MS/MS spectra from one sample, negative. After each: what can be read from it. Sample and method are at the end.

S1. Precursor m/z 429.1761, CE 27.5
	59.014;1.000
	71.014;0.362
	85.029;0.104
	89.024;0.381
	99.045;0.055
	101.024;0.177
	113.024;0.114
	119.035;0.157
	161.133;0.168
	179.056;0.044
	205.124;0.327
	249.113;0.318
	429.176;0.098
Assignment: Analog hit: 12:4+3O fatty acyl hexoside | O=C(O)CC1CCC(=O)C1CC=CCCOC1OC(CO)C(O)C(O)C1O | [M-H]- | delta +42.0106 | +C2H2O. That gives C20H30O10 ([M-H]-). Suggests an acetyl group added. The link is tentative. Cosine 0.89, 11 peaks.
Annotated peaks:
  59.014 C2H3O2-
  71.014 C3H3O2-
  85.029 C4H5O2-
  89.024 C3H5O3-
  99.045 C5H7O2-
  101.024 C4H5O3-
  113.024 C5H5O3-
  119.035 C4H7O4-
  205.124 C13H17O2-
  249.113 C14H17O4-
  429.176 precursor

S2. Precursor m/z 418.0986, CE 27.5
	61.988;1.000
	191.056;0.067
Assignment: The ion is best explained as C16H20NO12-.
Annotated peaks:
  191.056 C7H11O6-

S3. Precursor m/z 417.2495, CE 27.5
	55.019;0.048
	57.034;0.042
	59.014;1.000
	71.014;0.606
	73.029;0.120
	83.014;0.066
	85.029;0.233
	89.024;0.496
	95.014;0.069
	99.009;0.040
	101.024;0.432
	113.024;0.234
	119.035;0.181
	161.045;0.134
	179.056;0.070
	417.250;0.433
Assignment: Ion C21H37O8-, likely [M-H]- of C21H38O8; structure open. Class: Prenol lipids. (p = 0.98).
Annotated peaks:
  55.019 C3H3O-
  57.034 C3H5O-
  59.014 C2H3O2-
  71.014 C3H3O2-
  73.029 C3H5O2-
  83.014 C4H3O2-
  85.029 C4H5O2-
  89.024 C3H5O3-
  95.014 C5H3O2-
  99.009 C4H3O3-
  101.024 C4H5O3-
  113.024 C5H5O3-
  119.035 C4H7O4-
  161.045 C6H9O5-
  179.056 C6H11O6-
  417.250 precursor

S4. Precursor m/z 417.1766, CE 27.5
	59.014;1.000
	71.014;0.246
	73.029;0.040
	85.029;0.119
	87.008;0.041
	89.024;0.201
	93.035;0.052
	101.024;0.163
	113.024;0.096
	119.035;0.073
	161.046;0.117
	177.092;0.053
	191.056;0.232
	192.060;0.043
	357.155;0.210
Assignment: The ion is C19H29O10-. (p = 1.00).
Annotated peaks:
  59.014 C2H3O2-
  71.014 C3H3O2-
  73.029 C3H5O2-
  85.029 C4H5O2-
  87.008 C3H3O3-
  89.024 C3H5O3-
  93.035 C6H5O-
  101.024 C4H5O3-
  113.024 C5H5O3-
  119.035 C4H7O4-
  161.046 C6H9O5-
  177.092 C11H13O2-
  191.056 C7H11O6-
  357.155 C17H25O8- (loss of C2H4O2)

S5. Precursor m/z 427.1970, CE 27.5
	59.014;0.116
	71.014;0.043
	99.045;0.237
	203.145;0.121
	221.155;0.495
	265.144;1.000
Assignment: Ion C21H31O9-, likely [M-H]- of C21H32O9; structure open. Class: Prenol lipids. (p = 0.99).
Annotated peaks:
  59.014 C2H3O2-
  71.014 C3H3O2-
  99.045 C5H7O2-
  203.145 C14H19O-
  221.155 C14H21O2-
  265.144 C15H21O4-

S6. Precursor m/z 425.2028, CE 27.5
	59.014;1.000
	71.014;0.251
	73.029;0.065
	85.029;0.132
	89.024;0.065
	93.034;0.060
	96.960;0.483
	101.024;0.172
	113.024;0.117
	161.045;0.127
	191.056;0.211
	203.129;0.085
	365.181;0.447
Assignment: The ion is C18H33O11-. (p = 1.00).
Annotated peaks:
  59.014 C2H3O2-
  71.014 C3H3O2-
  73.029 C3H5O2-
  85.029 C4H5O2-
  89.024 C3H5O3-
  93.034 C6H5O-
  101.024 C4H5O3-
  113.024 C5H5O3-
  161.045 C6H9O5-
  191.056 C7H11O6-
  203.129 C10H19O4-
  365.181 C16H29O9- (loss of C2H4O2)

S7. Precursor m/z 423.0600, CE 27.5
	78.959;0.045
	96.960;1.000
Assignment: Ion C15H19O12S-, likely [M-H]- of C15H20O12S; structure open. (p = 0.93).
Annotated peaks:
  96.960 HO4S-

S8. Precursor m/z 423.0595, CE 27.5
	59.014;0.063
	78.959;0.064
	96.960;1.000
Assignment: Ion C15H19O12S-, likely [M-H]- of C15H20O12S; structure open. (p = 0.93).
Annotated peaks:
  59.014 C2H3O2-
  96.960 HO4S-

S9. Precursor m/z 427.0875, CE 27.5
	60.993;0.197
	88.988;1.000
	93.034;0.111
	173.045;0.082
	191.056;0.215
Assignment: Tentative composition C18H19O12-. (p = 0.73).
Annotated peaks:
  60.993 CHO3-
  88.988 C2HO4-
  93.034 C6H5O-
  173.045 C7H9O5-
  191.056 C7H11O6-

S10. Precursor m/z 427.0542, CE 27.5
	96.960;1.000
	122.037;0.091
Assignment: The ion is C14H19O13S-. (p = 0.90).
Annotated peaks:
  96.960 HO4S-

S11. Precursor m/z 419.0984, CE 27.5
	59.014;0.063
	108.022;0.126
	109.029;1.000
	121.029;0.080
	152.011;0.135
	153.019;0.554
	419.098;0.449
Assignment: Ion C20H19O10-, likely [M-H]- of C20H20O10; structure open. (p = 0.99).
Annotated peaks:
  59.014 C2H3O2-
  108.022 C6H4O2-•
  109.029 C6H5O2-
  121.029 C7H5O2-
  152.011 C7H4O4-•
  153.019 C7H5O4-
  419.098 precursor

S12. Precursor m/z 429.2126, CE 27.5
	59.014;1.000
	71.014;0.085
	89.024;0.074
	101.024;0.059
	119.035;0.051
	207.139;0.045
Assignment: The ion is C21H33O9-. (p = 1.00).
Annotated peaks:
  59.014 C2H3O2-
  71.014 C3H3O2-
  89.024 C3H5O3-
  101.024 C4H5O3-
  119.035 C4H7O4-
  207.139 C13H19O2-

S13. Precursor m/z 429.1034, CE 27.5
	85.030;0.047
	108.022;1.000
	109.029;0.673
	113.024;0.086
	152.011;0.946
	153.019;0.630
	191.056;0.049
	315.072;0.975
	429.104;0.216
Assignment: Ion C18H21O12-, likely [M-H]- of C18H22O12; structure open. (p = 0.95).
Chance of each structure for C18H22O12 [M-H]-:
  11% O=C1OCC2(O)COC(OC3C(Oc4ccc(O)c1c4)OC(CO)C(O)C3O)C2O (in silico)
  89% something else
Annotated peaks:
  85.030 C4H5O2-
  108.022 C6H4O2-•
  109.029 C6H5O2-
  113.024 C5H5O3-
  152.011 C7H4O4-•
  153.019 C7H5O4-
  191.056 C7H11O6-
  315.072 C13H15O9-
  429.104 precursor

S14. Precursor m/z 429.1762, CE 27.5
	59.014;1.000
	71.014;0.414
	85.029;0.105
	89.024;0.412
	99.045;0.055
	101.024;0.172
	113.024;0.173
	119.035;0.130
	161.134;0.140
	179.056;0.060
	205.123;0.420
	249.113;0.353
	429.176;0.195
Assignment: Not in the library, but it fragments like 12:4+3O fatty acyl hexoside (O=C(O)CC1CCC(=O)C1CC=CCCOC1OC(CO)C(O)C(O)C1O) offset by +42.0106 = +C2H2O. Formula C20H30O10, [M-H]-. Most simply an acetyl group added, position undetermined. The link is tentative. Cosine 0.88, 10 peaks.
Annotated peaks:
  59.014 C2H3O2-
  71.014 C3H3O2-
  85.029 C4H5O2-
  89.024 C3H5O3-
  99.045 C5H7O2-
  101.024 C4H5O3-
  113.024 C5H5O3-
  119.035 C4H7O4-
  205.123 C13H17O2-
  249.113 C14H17O4-
  429.176 precursor

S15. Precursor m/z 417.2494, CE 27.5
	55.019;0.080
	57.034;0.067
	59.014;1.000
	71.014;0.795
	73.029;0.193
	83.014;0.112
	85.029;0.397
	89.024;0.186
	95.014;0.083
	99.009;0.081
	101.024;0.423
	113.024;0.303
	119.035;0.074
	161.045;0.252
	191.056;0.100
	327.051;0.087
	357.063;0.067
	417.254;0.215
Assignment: Ion C21H37O8-, likely [M-H]- of C21H38O8; structure open. Class: Prenol lipids. (p = 0.97).
Annotated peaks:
  55.019 C3H3O-
  57.034 C3H5O-
  59.014 C2H3O2-
  71.014 C3H3O2-
  73.029 C3H5O2-
  83.014 C4H3O2-
  85.029 C4H5O2-
  89.024 C3H5O3-
  95.014 C5H3O2-
  99.009 C4H3O3-
  101.024 C4H5O3-
  113.024 C5H5O3-
  119.035 C4H7O4-
  161.045 C6H9O5-
  191.056 C7H11O6-

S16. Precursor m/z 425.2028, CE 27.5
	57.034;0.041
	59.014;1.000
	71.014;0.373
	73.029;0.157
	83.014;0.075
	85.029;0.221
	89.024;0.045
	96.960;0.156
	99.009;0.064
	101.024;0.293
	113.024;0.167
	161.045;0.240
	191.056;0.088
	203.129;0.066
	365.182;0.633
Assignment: The ion is C18H33O11-. (p = 1.00).
Annotated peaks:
  57.034 C3H5O-
  59.014 C2H3O2-
  71.014 C3H3O2-
  73.029 C3H5O2-
  83.014 C4H3O2-
  85.029 C4H5O2-
  89.024 C3H5O3-
  99.009 C4H3O3-
  101.024 C4H5O3-
  113.024 C5H5O3-
  161.045 C6H9O5-
  191.056 C7H11O6-
  203.129 C10H19O4-
  365.182 C16H29O9- (loss of C2H4O2)

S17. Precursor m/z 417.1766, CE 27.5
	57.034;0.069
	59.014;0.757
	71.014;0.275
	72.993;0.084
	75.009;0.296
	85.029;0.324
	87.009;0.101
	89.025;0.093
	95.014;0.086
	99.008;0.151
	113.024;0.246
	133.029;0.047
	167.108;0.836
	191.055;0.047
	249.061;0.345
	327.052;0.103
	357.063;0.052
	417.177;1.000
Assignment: The ion is C19H29O10-. (p = 0.99).
Annotated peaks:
  57.034 C3H5O-
  59.014 C2H3O2-
  71.014 C3H3O2-
  72.993 C2HO3-
  75.009 C2H3O3-
  85.029 C4H5O2-
  87.009 C3H3O3-
  89.025 C3H5O3-
  95.014 C5H3O2-
  99.008 C4H3O3-
  113.024 C5H5O3-
  133.029 C8H5O2-
  167.108 C10H15O2-
  191.055 C7H11O6-
  249.061 C9H13O8-
  417.177 precursor

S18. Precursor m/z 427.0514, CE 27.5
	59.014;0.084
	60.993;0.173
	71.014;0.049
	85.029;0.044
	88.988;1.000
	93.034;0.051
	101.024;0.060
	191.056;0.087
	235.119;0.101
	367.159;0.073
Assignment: Formula C17H16O13 ([M-H]-), rings plus double bonds: 10. No structure assigned.
Annotated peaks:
  59.014 C2H3O2-
  60.993 CHO3-
  71.014 C3H3O2-
  85.029 C4H5O2-
  88.988 C2HO4-
  93.034 C6H5O-
  101.024 C4H5O3-

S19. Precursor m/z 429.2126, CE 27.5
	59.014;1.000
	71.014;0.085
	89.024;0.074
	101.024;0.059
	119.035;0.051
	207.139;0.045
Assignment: The ion is C21H33O9-. (p = 1.00).
Annotated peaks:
  59.014 C2H3O2-
  71.014 C3H3O2-
  89.024 C3H5O3-
  101.024 C4H5O3-
  119.035 C4H7O4-
  207.139 C13H19O2-

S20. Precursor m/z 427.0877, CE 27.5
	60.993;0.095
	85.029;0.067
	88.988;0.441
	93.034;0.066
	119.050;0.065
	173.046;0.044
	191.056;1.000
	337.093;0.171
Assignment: Tentative composition C18H19O12-. (p = 0.73).
Annotated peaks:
  60.993 CHO3-
  85.029 C4H5O2-
  88.988 C2HO4-
  93.034 C6H5O-
  119.050 C8H7O-
  173.046 C7H9O5-
  191.056 C7H11O6-
  337.093 C16H17O8- (loss of C2H2O4)

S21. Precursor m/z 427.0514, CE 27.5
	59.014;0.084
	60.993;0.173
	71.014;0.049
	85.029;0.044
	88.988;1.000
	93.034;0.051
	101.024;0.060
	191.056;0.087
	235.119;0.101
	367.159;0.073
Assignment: C17H15O13- fits the precursor and fragments; [M-H]- of C17H16O13. Structure not assigned.
Annotated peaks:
  59.014 C2H3O2-
  60.993 CHO3-
  71.014 C3H3O2-
  85.029 C4H5O2-
  88.988 C2HO4-
  93.034 C6H5O-
  101.024 C4H5O3-

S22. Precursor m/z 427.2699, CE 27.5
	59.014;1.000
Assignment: The ion is C23H39O7-. (p = 1.00).
Annotated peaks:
  59.014 C2H3O2-

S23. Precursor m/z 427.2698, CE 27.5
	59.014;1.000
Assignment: The ion is C23H39O7-. (p = 1.00).
Annotated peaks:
  59.014 C2H3O2-

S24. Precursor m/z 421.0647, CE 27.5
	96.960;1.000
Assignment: The ion is C12H21O14S-. (p = 0.99).
Annotated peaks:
  96.960 HO4S-

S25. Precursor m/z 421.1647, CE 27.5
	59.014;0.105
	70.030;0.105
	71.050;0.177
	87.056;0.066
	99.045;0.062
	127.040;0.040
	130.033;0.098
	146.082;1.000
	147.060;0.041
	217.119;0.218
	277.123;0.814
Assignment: Ion C17H29N2O8S-, likely [M-H]- of C17H30N2O8S; structure open. (p = 0.93).
Chance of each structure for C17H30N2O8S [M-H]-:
  8% COC(=O)CC(SCCNC(=O)CCNC(=O)C(O)C(C)(C)CO)C(=O)OC
  4% CC(C)(CO)C(O)C(=O)NCCC(=O)NCCSC(=O)CC(O)CCC(=O)O
  88% something else
Annotated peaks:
  59.014 C2H3O2-
  70.030 C3H4NO-
  71.050 C4H7O-
  87.056 C3H7N2O-
  99.045 C5H7O2-
  127.040 C6H7O3-
  130.033 C5H8NOS-
  146.082 C6H12NO3-
  147.060 C5H11N2OS-
  217.119 C9H17N2O4-
  277.123 C11H21N2O4S-

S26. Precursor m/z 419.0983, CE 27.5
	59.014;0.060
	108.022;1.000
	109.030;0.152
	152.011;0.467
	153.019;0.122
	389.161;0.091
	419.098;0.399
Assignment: Ion C20H19O10-, likely [M-H]- of C20H20O10; structure open. (p = 0.99).
Chance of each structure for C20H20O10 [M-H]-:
  47% O=C(OCC1OC(Oc2ccc(O)c(C(=O)O)c2)C(O)C(O)C1O)c1ccccc1
  53% something else
Annotated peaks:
  59.014 C2H3O2-
  108.022 C6H4O2-•
  109.030 C6H5O2-
  152.011 C7H4O4-•
  153.019 C7H5O4-
  419.098 precursor

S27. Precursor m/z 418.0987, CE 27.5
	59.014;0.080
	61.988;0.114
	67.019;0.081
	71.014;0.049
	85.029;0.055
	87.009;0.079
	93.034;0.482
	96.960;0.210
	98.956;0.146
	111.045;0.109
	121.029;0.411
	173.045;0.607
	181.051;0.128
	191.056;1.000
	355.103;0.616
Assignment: Precursor ion composition C16H20NO12-; no structure assigned.
Annotated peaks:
  59.014 C2H3O2-
  67.019 C4H3O-
  71.014 C3H3O2-
  85.029 C4H5O2-
  87.009 C3H3O3-
  93.034 C6H5O-
  111.045 C6H7O2-
  121.029 C7H5O2-
  173.045 C7H9O5-
  181.051 C9H9O4-
  191.056 C7H11O6-

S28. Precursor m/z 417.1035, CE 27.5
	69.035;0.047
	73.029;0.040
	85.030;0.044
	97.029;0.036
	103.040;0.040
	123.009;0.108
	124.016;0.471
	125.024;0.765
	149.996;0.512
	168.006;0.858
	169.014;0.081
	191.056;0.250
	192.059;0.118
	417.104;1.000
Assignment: Formula C17H22O12 ([M-H]-), rings plus double bonds: 7. No structure assigned.
Annotated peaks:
  69.035 C4H5O-
  73.029 C3H5O2-
  85.030 C4H5O2-
  97.029 C5H5O2-
  103.040 C4H7O3-
  124.016 C6H4O3-•
  125.024 C6H5O3-
  168.006 C7H4O5-•
  169.014 C7H5O5-
  191.056 C7H11O6-
  417.104 precursor

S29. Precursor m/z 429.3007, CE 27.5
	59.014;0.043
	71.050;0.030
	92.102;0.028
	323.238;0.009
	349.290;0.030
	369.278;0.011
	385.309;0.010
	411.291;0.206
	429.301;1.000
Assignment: The ion is C27H41O4-. (p = 0.99).
Annotated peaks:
  59.014 C2H3O2-
  71.050 C4H7O-
  323.238 C23H31O-
  349.290 C26H37- (loss of CH4O4)
  369.278 C25H37O2- (loss of C2H4O2)
  411.291 C27H39O3- (loss of H2O)
  429.301 precursor

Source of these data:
Species named by the depositors: Nerium oleander
Instrument: Q Exactive
Study: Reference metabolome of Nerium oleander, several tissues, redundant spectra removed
